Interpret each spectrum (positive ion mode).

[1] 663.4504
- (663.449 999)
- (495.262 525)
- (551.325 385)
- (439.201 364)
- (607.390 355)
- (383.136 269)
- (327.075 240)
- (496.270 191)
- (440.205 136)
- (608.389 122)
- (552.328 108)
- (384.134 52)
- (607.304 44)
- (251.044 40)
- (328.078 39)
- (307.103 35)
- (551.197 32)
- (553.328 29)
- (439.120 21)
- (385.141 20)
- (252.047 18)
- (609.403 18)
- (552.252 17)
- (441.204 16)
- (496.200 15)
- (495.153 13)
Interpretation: Ion formula C42H64O4P+; adduct and structure open. Class: Organic phosphoric acids and derivatives. (p = 0.95). RT 546 s.
Assigned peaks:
  251.044: C12H12O4P+
  327.075: C18H16O4P+
  383.136: C22H24O4P+
  439.201: C26H32O4P+
  495.262: C30H40O4P+
  551.325: C34H48O4P+
  607.390: C38H56O4P+ loss of C4H8
  663.449: precursor

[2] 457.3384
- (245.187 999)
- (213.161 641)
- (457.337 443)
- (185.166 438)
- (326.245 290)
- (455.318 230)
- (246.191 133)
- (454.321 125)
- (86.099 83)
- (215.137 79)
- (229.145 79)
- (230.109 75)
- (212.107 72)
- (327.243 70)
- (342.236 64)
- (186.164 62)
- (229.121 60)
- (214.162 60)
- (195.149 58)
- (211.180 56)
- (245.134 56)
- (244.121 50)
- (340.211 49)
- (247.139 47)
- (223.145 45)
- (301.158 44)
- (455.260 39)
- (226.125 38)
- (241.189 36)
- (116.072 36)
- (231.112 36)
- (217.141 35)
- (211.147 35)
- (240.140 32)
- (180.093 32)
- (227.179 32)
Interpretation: C23H45N4O5+; most likely C23H44N4O5 as [M+H]+. No structure assigned. (p = 0.93). RT 189 s.
Assigned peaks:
  185.166: C10H21N2O+
  195.149: C11H19N2O+
  211.180: C12H23N2O+
  212.107: C14H14NO+
  213.161: C11H21N2O2+
  215.137: C10H19N2O3+
  223.145: C12H19N2O2+
  229.121: C15H17O2+
  245.134: C19H17+
  247.139: C9H19N4O4+
  327.243: C21H31N2O+
  340.211: C18H30NO5+
  342.236: C17H32N3O4+
  457.337: precursor

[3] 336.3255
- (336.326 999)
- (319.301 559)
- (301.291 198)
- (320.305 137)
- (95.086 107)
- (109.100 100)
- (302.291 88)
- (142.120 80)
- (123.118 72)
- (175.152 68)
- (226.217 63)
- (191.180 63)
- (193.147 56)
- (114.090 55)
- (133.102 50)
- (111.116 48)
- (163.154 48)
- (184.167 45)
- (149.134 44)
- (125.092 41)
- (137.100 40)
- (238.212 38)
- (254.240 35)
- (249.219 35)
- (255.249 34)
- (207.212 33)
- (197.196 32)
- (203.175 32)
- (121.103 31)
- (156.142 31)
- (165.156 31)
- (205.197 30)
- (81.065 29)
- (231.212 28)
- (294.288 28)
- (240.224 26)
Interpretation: Best ion formula, uncertain: C22H42NO+. (p = 0.59). RT 481 s.
Assigned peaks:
  95.086: C7H11+
  109.100: C8H13+
  111.116: C8H15+
  114.090: C6H12NO+
  121.103: C9H13+
  123.118: C9H15+
  133.102: C10H13+
  149.134: C11H17+
  184.167: C11H22NO+
  191.180: C14H23+
  205.197: C15H25+
  207.212: C15H27+
  226.217: C14H28NO+
  249.219: C17H29O+ loss of C5H13N
  301.291: C22H37+ loss of H2O + NH3
  319.301: C22H39O+ loss of NH3
  336.326: precursor

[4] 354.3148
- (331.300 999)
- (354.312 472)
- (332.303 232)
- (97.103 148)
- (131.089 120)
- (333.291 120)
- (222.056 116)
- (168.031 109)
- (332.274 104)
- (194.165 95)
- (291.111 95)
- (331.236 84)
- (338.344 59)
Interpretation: Unassigned. RT 450 s.

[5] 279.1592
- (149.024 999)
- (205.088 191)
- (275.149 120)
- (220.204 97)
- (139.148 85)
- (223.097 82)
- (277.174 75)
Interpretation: C16H23O4+; most likely C16H22O4 as [M+H]+. No structure assigned. Class: Benzene and substituted derivatives. (p = 0.95). RT 378 s.
Assigned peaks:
  139.148: C10H19+
  149.024: C8H5O3+
  205.088: C12H13O3+ loss of C4H10O
  223.097: C12H15O4+ loss of C4H8

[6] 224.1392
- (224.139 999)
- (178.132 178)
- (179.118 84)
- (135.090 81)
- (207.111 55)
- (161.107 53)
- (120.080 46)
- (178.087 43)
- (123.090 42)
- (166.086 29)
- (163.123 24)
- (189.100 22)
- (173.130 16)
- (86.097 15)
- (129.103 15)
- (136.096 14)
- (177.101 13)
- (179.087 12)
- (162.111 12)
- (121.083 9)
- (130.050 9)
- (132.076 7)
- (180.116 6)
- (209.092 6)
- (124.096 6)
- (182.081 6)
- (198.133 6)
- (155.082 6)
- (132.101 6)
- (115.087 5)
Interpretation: C11H18N3O2+; most likely C11H17N3O2 as [M+H]+. No structure assigned. Class: Carboxylic acids and derivatives. (p = 0.90). RT 52 s.
Assigned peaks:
  86.097: C5H12N+
  120.080: C8H10N+
  123.090: C7H11N2+
  129.103: C6H13N2O+ loss of C5H5NO
  135.090: C8H11N2+ loss of C3H7NO2
  161.107: C10H13N2+ loss of CH5NO2
  163.123: C10H15N2+ loss of CH3NO2
  166.086: C9H12NO2+ loss of C2H6N2
  177.101: C10H13N2O+ loss of CH5NO
  178.087: C10H12NO2+ loss of CH6N2
  178.132: C10H16N3+ loss of CH2O2
  179.118: C10H15N2O+ loss of CH3NO
  207.111: C11H15N2O2+ loss of NH3
  224.139: precursor

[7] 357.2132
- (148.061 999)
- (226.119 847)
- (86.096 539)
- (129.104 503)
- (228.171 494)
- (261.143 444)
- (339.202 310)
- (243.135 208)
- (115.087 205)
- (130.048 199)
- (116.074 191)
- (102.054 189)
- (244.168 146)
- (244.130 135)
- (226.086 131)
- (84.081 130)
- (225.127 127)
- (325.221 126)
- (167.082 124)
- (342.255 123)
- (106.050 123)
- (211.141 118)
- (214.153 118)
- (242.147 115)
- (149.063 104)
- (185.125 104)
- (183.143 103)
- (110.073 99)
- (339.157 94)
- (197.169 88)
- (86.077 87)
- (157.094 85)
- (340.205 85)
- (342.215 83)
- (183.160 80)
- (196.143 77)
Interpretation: Ion formula C16H29N4O5+; adduct and structure open. (p = 0.94). RT 131 s.
Assigned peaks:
  84.081: C5H10N+
  86.096: C5H12N+
  102.054: C4H8NO2+
  106.050: C3H8NO3+
  115.087: C5H11N2O+
  129.104: C6H13N2O+
  148.061: C5H10NO4+
  167.082: C8H11N2O2+
  183.160: C9H19N4+
  196.143: C10H18N3O+
  211.141: C6H19N4O4+
  214.153: C10H20N3O2+
  226.119: C10H16N3O3+
  228.171: C11H22N3O2+
  242.147: C11H20N3O3+
  243.135: C11H19N2O4+
  261.143: C11H21N2O5+ loss of C5H8N2
  339.202: C16H27N4O4+ loss of H2O

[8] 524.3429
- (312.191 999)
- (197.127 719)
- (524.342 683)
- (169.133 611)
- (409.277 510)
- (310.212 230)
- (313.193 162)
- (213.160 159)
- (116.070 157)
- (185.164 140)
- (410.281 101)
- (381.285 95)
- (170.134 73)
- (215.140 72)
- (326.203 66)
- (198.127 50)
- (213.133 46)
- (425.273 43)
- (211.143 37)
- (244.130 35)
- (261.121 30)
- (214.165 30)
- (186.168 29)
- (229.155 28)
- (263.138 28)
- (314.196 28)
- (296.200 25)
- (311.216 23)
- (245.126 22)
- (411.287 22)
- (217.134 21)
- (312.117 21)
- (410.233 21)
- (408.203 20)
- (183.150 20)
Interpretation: C26H46N5O6+; most likely C26H45N5O6 as [M+H]+. No structure assigned. Class: Polypeptides. (p = 0.96). RT 173 s.
Assigned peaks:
  116.070: C5H10NO2+
  169.133: C9H17N2O+
  185.164: C10H21N2O+
  197.127: C10H17N2O2+
  198.127: C14H16N+
  213.133: C9H17N4O2+
  213.160: C11H21N2O2+
  310.212: C16H28N3O3+
  312.191: C15H26N3O4+
  326.203: C11H28N5O6+
  409.277: C21H37N4O4+
  425.273: C21H37N4O5+ loss of C5H9NO
  524.342: precursor
Candidates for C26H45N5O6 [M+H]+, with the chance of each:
  CC(C)CC(NC(=O)C(N)C(C)C)C(=O)N1CCCC1C(=O)NC(C(=O)N1CCCC1C(=O)O)C(C)C, p=0.45
  CCC(C)C(NC(=O)C(N)C(C)C)C(=O)N1CCCC1C(=O)NC(C(=O)N1CCCC1C(=O)O)C(C)C (in silico), p=0.05
  none of these, p=0.50

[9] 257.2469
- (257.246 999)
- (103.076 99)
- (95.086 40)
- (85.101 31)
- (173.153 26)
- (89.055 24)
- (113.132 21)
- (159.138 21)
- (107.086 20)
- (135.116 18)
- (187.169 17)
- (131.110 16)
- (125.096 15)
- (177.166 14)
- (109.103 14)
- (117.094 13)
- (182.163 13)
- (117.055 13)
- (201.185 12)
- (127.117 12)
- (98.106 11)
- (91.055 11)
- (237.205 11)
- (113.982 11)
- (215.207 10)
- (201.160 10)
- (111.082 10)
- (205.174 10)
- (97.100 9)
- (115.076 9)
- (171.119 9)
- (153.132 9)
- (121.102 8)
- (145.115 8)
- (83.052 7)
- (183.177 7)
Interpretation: Ion formula C16H33O2+; adduct and structure open. Class: Fatty Acyls. (p = 0.99). RT 460 s.
Assigned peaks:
  85.101: C6H13+
  95.086: C7H11+
  97.100: C7H13+
  103.076: C5H11O2+
  107.086: C8H11+
  109.103: C8H13+
  113.132: C8H17+
  115.076: C6H11O2+
  121.102: C9H13+
  125.096: C8H13O+
  135.116: C10H15+
  159.138: C9H19O2+ loss of C7H14
  173.153: C10H21O2+ loss of C6H12
  187.169: C11H23O2+ loss of C5H10
  201.185: C12H25O2+ loss of C4H8
  257.246: precursor
Candidates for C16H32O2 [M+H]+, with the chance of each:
  Methyl pentadecanoate, CCCCCCCCCCCCCCC(=O)OC, p=0.47
  none of these, p=0.53

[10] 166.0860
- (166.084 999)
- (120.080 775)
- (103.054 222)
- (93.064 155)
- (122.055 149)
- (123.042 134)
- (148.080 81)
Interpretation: Ion formula C9H12NO2+; adduct and structure open. Possibly formed in the source. (p = 1.00). RT 78 s.
Assigned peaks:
  103.054: C8H7+ loss of CH5NO2
  120.080: C8H10N+ loss of CH2O2
  166.084: precursor

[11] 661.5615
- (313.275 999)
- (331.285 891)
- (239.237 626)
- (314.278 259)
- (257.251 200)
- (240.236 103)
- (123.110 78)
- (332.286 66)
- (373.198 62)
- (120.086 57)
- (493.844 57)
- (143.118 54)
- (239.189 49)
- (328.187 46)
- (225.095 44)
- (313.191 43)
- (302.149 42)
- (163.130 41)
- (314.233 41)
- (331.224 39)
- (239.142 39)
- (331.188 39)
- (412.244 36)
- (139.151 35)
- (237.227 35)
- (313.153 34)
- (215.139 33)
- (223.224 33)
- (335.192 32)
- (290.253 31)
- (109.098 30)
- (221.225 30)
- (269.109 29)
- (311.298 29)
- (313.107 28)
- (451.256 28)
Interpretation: Ion formula C38H77O8+; adduct and structure open. Class: Glycerolipids. (p = 1.00). RT 434 s.
Assigned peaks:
  225.095: C8H17O7+
  239.237: C16H31O+
  313.275: C19H37O3+
  331.285: C19H39O4+

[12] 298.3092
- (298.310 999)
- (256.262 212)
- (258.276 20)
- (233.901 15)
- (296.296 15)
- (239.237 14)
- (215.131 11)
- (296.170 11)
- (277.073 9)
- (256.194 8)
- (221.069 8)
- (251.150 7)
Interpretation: C19H40NO+; most likely C19H39NO as [M+H]+. No structure assigned. (p = 0.94). RT 479 s.
Assigned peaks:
  239.237: C16H31O+ loss of C3H9N
  256.262: C16H34NO+ loss of C3H6
  258.276: C16H36NO+ loss of C3H4
  298.310: precursor

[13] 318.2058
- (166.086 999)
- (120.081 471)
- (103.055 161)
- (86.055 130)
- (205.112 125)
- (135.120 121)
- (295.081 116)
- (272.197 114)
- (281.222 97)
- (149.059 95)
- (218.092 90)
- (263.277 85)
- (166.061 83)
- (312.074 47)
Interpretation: Ion formula C19H28NO3+; adduct and structure open. Class: Carboxylic acids and derivatives. (p = 1.00). RT 323 s.
Assigned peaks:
  103.055: C8H7+
  120.081: C8H10N+
  149.059: C9H9O2+
  166.086: C9H12NO2+

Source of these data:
Organism: Staphylococcus saprophyticus
MS platform: maXis
Medium: Tryptic Soy Broth
Setting: healthy human skin isolate
Extract: methanol
Material: bacterial culture supernatant extract
Study: Staphylococcus healthy skin isolates
